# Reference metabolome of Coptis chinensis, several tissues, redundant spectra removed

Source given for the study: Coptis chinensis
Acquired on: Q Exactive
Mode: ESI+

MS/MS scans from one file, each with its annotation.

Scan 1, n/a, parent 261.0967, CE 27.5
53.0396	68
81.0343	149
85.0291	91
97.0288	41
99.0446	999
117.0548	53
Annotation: Composition C11H17O7+; not identified further. Confidence 1.00.
Peak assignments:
117.0548 C5H9O3+
99.0446 C5H7O2+
97.0288 C5H5O2+
85.0291 C4H5O2+
81.0343 C5H5O+
53.0396 C4H5+
Possible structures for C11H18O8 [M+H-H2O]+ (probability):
C=C(CCO)C(=O)OCC1OC(O)C(O)C(O)C1O 0.12
C=C(C(=O)OCC1OC(O)C(O)C(O)C1O)C(C)O 0.04
not listed 0.84

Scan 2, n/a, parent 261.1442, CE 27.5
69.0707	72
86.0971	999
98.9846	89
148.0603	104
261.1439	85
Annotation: Tentative: Leu-Glu (C11H20N2O5, [M+H]+), CC(C)CC(N)C(=O)NC(CCC(=O)O)C(=O)O, or a close isomer. The isomer Isoleucylglutamate (CCC(C)C(N)C(=O)NC(CCC(=O)O)C(=O)O) fits about as well.
Peak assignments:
261.1439 C11H21N2O5+ precursor
148.0603 C5H10NO4+
86.0971 C5H12N+
69.0707 C5H9+

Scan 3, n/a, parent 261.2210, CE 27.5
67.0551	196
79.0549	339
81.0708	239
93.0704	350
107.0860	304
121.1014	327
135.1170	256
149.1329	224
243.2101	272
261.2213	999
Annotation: Composition C18H29O+; not identified further. Confidence 1.00.
Peak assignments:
261.2213 C18H29O+ precursor
243.2101 C18H27+ loss of H2O
149.1329 C11H17+
135.1170 C10H15+
121.1014 C9H13+
107.0860 C8H11+
93.0704 C7H9+
81.0708 C6H9+
79.0549 C6H7+
67.0551 C5H7+

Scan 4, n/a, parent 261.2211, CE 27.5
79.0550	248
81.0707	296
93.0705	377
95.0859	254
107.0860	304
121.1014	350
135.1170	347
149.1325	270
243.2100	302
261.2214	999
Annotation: Composition C18H29O+; not identified further. Confidence 1.00.
Peak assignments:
261.2214 C18H29O+ precursor
243.2100 C18H27+ loss of H2O
149.1325 C11H17+
135.1170 C10H15+
121.1014 C9H13+
107.0860 C8H11+
95.0859 C7H11+
93.0705 C7H9+
81.0707 C6H9+
79.0550 C6H7+

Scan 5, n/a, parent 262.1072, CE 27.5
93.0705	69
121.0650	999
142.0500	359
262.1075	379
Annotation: The ion is best explained as C14H16NO4+.
Peak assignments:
262.1075 C14H16NO4+ precursor
142.0500 C6H8NO3+
121.0650 C8H9O+
93.0705 C7H9+

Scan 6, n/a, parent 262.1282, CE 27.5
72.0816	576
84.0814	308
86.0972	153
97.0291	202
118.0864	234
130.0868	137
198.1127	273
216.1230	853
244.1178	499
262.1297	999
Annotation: Composition C11H20NO6+; not identified further. Confidence 1.00.
Peak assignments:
262.1297 C11H20NO6+ precursor
244.1178 C11H18NO5+ loss of H2O
216.1230 C10H18NO4+ loss of CH2O2
198.1127 C10H16NO3+ loss of CH2O2 + H2O
130.0868 C6H12NO2+
118.0864 C5H12NO2+
97.0291 C5H5O2+
86.0972 C5H12N+
84.0814 C5H10N+
72.0816 C4H10N+
Possible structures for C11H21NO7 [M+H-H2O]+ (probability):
N-(1-Deoxy-1-fructosyl)valine, CC(C)C(NCC1(O)OC(CO)C(O)C1O)C(=O)O 0.15
CC(C)C(NCC(=O)C(O)C(O)C(O)CO)C(=O)O 0.10
N-(1-deoxy-fructopyranos-1-yl)-valine betaine, CC(C)C(NCC1(O)OCC(O)C(O)C1O)C(=O)O 0.04
not listed 0.71

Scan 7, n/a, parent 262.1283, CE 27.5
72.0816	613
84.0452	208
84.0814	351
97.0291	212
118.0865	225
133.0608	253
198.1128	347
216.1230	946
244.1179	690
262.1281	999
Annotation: Composition C11H20NO6+; not identified further. Likely class: Carboxylic acids and derivatives. Confidence 1.00.
Peak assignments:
262.1281 C11H20NO6+ precursor
244.1179 C11H18NO5+ loss of H2O
216.1230 C10H18NO4+ loss of CH2O2
198.1128 C10H16NO3+ loss of CH2O2 + H2O
118.0865 C5H12NO2+
97.0291 C5H5O2+
84.0814 C5H10N+
84.0452 C4H6NO+
72.0816 C4H10N+
Possible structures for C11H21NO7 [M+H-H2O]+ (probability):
N-(1-Deoxy-1-fructosyl)valine, CC(C)C(NCC1(O)OC(CO)C(O)C1O)C(=O)O 0.15
CC(C)C(NCC(=O)C(O)C(O)C(O)CO)C(=O)O 0.10
N-(1-deoxy-fructopyranos-1-yl)-valine betaine, CC(C)C(NCC1(O)OCC(O)C(O)C1O)C(=O)O 0.04
not listed 0.71

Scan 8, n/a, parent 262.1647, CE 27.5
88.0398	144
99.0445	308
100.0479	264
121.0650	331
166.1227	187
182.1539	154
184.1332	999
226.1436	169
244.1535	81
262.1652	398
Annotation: Composition C12H24NO5+; not identified further. Confidence 1.00.
Peak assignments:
262.1652 C12H24NO5+ precursor
244.1535 C12H22NO4+ loss of H2O
226.1436 C12H20NO3+ loss of 2 H2O
184.1332 C10H18NO2+ loss of C2H6O3
182.1539 C11H20NO+ loss of CH4O4
166.1227 C10H16NO+ loss of C2H8O4
121.0650 C8H9O+
99.0445 C5H7O2+
88.0398 C3H6NO2+

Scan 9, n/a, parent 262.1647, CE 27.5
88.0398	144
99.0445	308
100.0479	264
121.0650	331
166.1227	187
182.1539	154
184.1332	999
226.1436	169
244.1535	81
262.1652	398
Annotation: Composition C12H24NO5+; not identified further. Confidence 1.00.
Peak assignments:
262.1652 C12H24NO5+ precursor
244.1535 C12H22NO4+ loss of H2O
226.1436 C12H20NO3+ loss of 2 H2O
184.1332 C10H18NO2+ loss of C2H6O3
182.1539 C11H20NO+ loss of CH4O4
166.1227 C10H16NO+ loss of C2H8O4
121.0650 C8H9O+
99.0445 C5H7O2+
88.0398 C3H6NO2+

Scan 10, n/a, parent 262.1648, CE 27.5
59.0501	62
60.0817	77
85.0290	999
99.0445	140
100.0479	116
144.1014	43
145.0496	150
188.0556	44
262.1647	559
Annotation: [M+H]+ of CAR 5:0;O, C12H23NO5 (rule-based lipid annotation).
Peak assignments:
262.1647 C12H24NO5+ precursor
145.0496 C6H9O4+
144.1014 C7H14NO2+
99.0445 C5H7O2+
85.0290 C4H5O2+
60.0817 C3H10N+
59.0501 C3H7O+

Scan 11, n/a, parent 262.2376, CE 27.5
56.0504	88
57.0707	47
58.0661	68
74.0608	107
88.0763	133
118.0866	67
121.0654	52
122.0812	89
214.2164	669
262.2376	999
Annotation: Composition C14H32NO3+; not identified further. Confidence 0.98.
Peak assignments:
262.2376 C14H32NO3+ precursor
214.2164 C13H28NO+ loss of CH4O2
122.0812 C4H12NO3+
118.0866 C5H12NO2+
88.0763 C4H10NO+
74.0608 C3H8NO+
58.0661 C3H8N+
57.0707 C4H9+
56.0504 C3H6N+

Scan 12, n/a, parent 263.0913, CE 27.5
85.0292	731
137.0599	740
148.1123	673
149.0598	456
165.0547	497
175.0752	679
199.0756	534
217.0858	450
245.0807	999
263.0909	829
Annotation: Composition C14H15O5+; not identified further. Confidence 1.00.
Peak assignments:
263.0909 C14H15O5+ precursor
245.0807 C14H13O4+ loss of H2O
217.0858 C13H13O3+ loss of CH2O2
199.0756 C13H11O2+ loss of CH2O2 + H2O
175.0752 C11H11O2+ loss of C3H4O3
165.0547 C9H9O3+ loss of C5H6O2
149.0598 C9H9O2+
137.0599 C8H9O2+
85.0292 C4H5O2+

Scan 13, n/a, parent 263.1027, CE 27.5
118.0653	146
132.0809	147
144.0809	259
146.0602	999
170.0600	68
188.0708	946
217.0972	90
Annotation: Ion C13H15N2O4+, likely [M+H]+ of C13H14N2O4; structure open. Confidence 0.95.
Peak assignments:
217.0972 C12H13N2O2+ loss of CH2O2
188.0708 C11H10NO2+ loss of C2H5NO2
170.0600 C11H8NO+ loss of C2H7NO3
146.0602 C9H8NO+
144.0809 C10H10N+
132.0809 C9H10N+
118.0653 C8H8N+
Possible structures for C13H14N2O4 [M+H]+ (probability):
2-(1H-indol-3-ylmethylamino)butanedioic acid, O=C(O)CC(NCc1c[nH]c2ccccc12)C(=O)O 0.25
not listed 0.75

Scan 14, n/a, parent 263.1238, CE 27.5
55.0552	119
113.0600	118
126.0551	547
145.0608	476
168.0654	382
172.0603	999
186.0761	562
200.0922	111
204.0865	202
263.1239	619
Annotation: Ion C10H19N2O6+, likely [M+H]+ of C10H18N2O6; structure open. Likely class: Carboxylic acids and derivatives. Confidence 0.96.
Peak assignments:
263.1239 C10H19N2O6+ precursor
204.0865 C8H14NO5+ loss of C2H5NO
200.0922 C9H14NO4+ loss of CH5NO2
186.0761 C8H12NO4+ loss of C2H7NO2
172.0603 C7H10NO4+ loss of C3H9NO2
168.0654 C8H10NO3+ loss of C2H9NO3
145.0608 C5H9N2O3+
126.0551 C6H8NO2+
113.0600 C6H9O2+
55.0552 C4H7+

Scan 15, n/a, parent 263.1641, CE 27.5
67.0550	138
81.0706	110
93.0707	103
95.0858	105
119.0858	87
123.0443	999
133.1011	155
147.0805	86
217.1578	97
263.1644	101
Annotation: Composition C16H23O3+; not identified further. Confidence 0.99.
Peak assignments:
263.1644 C16H23O3+ precursor
147.0805 C10H11O+
133.1011 C10H13+
123.0443 C7H7O2+
119.0858 C9H11+
95.0858 C7H11+
93.0707 C7H9+
81.0706 C6H9+
67.0550 C5H7+

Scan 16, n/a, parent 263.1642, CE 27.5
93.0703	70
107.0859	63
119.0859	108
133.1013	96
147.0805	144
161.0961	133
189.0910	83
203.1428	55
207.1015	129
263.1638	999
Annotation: Composition C16H23O3+; not identified further. Confidence 1.00.
Peak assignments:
263.1638 C16H23O3+ precursor
207.1015 C12H15O3+ loss of C4H8
203.1428 C14H19O+ loss of C2H4O2
189.0910 C12H13O2+ loss of C4H10O
161.0961 C11H13O+
147.0805 C10H11O+
133.1013 C10H13+
119.0859 C9H11+
107.0859 C8H11+
93.0703 C7H9+

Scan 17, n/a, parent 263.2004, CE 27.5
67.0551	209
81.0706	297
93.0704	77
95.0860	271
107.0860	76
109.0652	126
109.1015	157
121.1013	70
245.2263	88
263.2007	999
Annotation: Composition C17H27O2+; not identified further. Confidence 1.00.
Peak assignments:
263.2007 C17H27O2+ precursor
121.1013 C9H13+
109.1015 C8H13+
109.0652 C7H9O+
107.0860 C8H11+
95.0860 C7H11+
93.0704 C7H9+
81.0706 C6H9+
67.0551 C5H7+

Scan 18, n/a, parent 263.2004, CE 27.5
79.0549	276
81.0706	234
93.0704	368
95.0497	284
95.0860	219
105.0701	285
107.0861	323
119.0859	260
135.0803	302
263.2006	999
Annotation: Composition C17H27O2+; not identified further. Confidence 1.00.
Peak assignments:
263.2006 C17H27O2+ precursor
135.0803 C9H11O+
119.0859 C9H11+
107.0861 C8H11+
105.0701 C8H9+
95.0860 C7H11+
95.0497 C6H7O+
93.0704 C7H9+
81.0706 C6H9+
79.0549 C6H7+

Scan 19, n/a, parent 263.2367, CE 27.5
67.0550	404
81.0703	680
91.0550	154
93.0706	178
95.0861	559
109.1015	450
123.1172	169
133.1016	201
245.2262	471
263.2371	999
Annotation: Composition C18H31O+; not identified further. Confidence 1.00.
Peak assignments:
263.2371 C18H31O+ precursor
245.2262 C18H29+ loss of H2O
133.1016 C10H13+
123.1172 C9H15+
109.1015 C8H13+
95.0861 C7H11+
93.0706 C7H9+
91.0550 C7H7+
81.0703 C6H9+
67.0550 C5H7+

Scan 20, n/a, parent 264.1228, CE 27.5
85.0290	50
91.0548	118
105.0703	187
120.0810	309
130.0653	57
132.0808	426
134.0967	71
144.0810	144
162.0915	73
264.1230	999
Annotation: Composition C14H18NO4+; not identified further. Confidence 0.99.
Peak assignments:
264.1230 C14H18NO4+ precursor
162.0915 C10H12NO+
144.0810 C10H10N+
134.0967 C9H12N+
132.0808 C9H10N+
130.0653 C9H8N+
120.0810 C8H10N+
105.0703 C8H9+
91.0548 C7H7+
85.0290 C4H5O2+
